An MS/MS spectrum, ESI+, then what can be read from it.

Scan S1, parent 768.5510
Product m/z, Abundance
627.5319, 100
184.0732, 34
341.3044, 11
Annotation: The ion is C43H79NO8P+. Class: Glycerophospholipids. RT = 6.9 min.
Assigned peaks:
  627.5319 C41H71O4+ (loss of C2H8NO4P)
  341.3044 C21H41O3+
  184.0732 C5H15NO4P+

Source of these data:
Source: Homo sapiens
Study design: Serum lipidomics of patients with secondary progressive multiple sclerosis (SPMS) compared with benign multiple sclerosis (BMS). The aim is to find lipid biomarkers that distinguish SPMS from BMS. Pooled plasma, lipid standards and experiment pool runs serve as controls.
Preparation in this study: Serum lipid extraction.
Clinical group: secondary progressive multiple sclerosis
Method: LC-QTOF positive mode
Material: serum
Project: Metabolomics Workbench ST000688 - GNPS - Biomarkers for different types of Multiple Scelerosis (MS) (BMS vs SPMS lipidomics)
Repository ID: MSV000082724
